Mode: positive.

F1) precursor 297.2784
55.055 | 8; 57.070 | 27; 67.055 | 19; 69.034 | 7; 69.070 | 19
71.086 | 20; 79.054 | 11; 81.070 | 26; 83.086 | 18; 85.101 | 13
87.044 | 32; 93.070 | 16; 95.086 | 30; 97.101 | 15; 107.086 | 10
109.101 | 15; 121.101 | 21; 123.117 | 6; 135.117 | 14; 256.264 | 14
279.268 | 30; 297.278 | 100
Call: Likely formula C19H36O2 ([M+H]+, ion C19H37O2+). (p = 0.76). tR 7.5 min.
Peak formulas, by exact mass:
m/z 297.278 C19H37O2+ (precursor)
m/z 279.268 C19H35O+ loss of H2O
m/z 135.117 C10H15+
m/z 123.117 C9H15+
m/z 121.101 C9H13+
m/z 109.101 C8H13+
m/z 107.086 C8H11+
m/z 97.101 C7H13+
m/z 95.086 C7H11+
m/z 93.070 C7H9+
m/z 87.044 C4H7O2+
m/z 85.101 C6H13+
m/z 83.086 C6H11+
m/z 81.070 C6H9+
m/z 79.054 C6H7+
m/z 71.086 C5H11+
m/z 69.070 C5H9+
m/z 69.034 C4H5O+
m/z 67.055 C5H7+
m/z 57.070 C4H9+
m/z 55.055 C4H7+

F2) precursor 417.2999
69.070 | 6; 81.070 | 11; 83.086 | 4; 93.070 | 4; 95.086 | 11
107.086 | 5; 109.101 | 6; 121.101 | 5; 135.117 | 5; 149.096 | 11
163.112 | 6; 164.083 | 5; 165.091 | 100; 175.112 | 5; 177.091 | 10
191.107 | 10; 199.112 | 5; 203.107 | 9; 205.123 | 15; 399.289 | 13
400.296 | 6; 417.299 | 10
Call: Composition C26H41O4+; not identified further. Likely class: Prenol lipids. (p = 1.00). tR 7.6 min.
Peak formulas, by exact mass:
m/z 417.299 C26H41O4+ (precursor)
m/z 399.289 C26H39O3+ loss of H2O
m/z 205.123 C13H17O2+
m/z 203.107 C13H15O2+
m/z 199.112 C14H15O+
m/z 191.107 C12H15O2+
m/z 177.091 C11H13O2+
m/z 175.112 C12H15O+
m/z 165.091 C10H13O2+
m/z 163.112 C11H15O+
m/z 149.096 C10H13O+
m/z 135.117 C10H15+
m/z 121.101 C9H13+
m/z 109.101 C8H13+
m/z 107.086 C8H11+
m/z 95.086 C7H11+
m/z 93.070 C7H9+
m/z 83.086 C6H11+
m/z 81.070 C6H9+
m/z 69.070 C5H9+

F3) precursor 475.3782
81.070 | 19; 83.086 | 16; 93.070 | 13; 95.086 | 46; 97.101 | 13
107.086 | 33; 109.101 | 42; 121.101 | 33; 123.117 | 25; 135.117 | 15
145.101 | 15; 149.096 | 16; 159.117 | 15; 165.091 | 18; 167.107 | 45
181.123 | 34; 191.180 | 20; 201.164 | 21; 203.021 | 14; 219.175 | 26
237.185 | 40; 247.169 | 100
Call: Composition C30H51O4+; not identified further. (p = 1.00). tR 7.6 min.
Peak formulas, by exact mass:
m/z 247.169 C16H23O2+
m/z 237.185 C15H25O2+
m/z 219.175 C15H23O+
m/z 201.164 C15H21+
m/z 191.180 C14H23+
m/z 181.123 C11H17O2+
m/z 167.107 C10H15O2+
m/z 165.091 C10H13O2+
m/z 159.117 C12H15+
m/z 149.096 C10H13O+
m/z 145.101 C11H13+
m/z 135.117 C10H15+
m/z 123.117 C9H15+
m/z 121.101 C9H13+
m/z 109.101 C8H13+
m/z 107.086 C8H11+
m/z 97.101 C7H13+
m/z 95.086 C7H11+
m/z 93.070 C7H9+
m/z 83.086 C6H11+
m/z 81.070 C6H9+

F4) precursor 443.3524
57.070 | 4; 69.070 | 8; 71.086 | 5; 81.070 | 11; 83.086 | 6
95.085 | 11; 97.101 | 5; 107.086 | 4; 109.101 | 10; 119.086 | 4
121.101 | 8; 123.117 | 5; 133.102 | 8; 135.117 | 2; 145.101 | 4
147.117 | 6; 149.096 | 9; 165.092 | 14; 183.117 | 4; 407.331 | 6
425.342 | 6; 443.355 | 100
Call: Level 3: related to the [M+H]+ ion of Ergosterol peroxide, CC(C)C(C)C=CC(C)C1CCC2C1(C)CCC1C23C=CC2(CC(O)CCC12C)OO3, with +CH2 (+14.0157 Da). So [M+H]+ of C29H46O3. Treat the relationship as a lead only. tR 7.6 min.
Peak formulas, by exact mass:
m/z 443.355 C29H47O3+ (precursor)
m/z 425.342 C29H45O2+ loss of H2O
m/z 407.331 C29H43O+ loss of 2 H2O
m/z 149.096 C10H13O+
m/z 147.117 C11H15+
m/z 145.101 C11H13+
m/z 135.117 C10H15+
m/z 133.102 C10H13+
m/z 123.117 C9H15+
m/z 121.101 C9H13+
m/z 119.086 C9H11+
m/z 109.101 C8H13+
m/z 107.086 C8H11+
m/z 97.101 C7H13+
m/z 95.085 C7H11+
m/z 83.086 C6H11+
m/z 81.070 C6H9+
m/z 71.086 C5H11+
m/z 69.070 C5H9+
m/z 57.070 C4H9+

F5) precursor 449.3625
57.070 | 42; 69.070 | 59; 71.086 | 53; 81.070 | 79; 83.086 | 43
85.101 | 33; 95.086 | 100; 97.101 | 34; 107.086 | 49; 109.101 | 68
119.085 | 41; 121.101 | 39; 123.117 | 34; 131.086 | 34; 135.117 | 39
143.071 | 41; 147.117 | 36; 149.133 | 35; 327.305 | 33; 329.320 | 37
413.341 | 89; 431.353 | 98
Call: Composition C28H49O4+; not identified further. (p = 0.98). tR 7.6 min.
Peak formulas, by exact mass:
m/z 431.353 C28H47O3+ loss of H2O
m/z 413.341 C28H45O2+ loss of 2 H2O
m/z 329.320 C24H41+
m/z 327.305 C24H39+
m/z 149.133 C11H17+
m/z 147.117 C11H15+
m/z 143.071 C7H11O3+
m/z 135.117 C10H15+
m/z 131.086 C10H11+
m/z 123.117 C9H15+
m/z 121.101 C9H13+
m/z 119.085 C9H11+
m/z 109.101 C8H13+
m/z 107.086 C8H11+
m/z 97.101 C7H13+
m/z 95.086 C7H11+
m/z 85.101 C6H13+
m/z 83.086 C6H11+
m/z 81.070 C6H9+
m/z 71.086 C5H11+
m/z 69.070 C5H9+
m/z 57.070 C4H9+

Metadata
Organism: Homo sapiens
Acquired on: Q Exactive
Method: C18 RP-UHPLC Q Exactive positive
Material: feces
Dose: 20 mg feces
Title: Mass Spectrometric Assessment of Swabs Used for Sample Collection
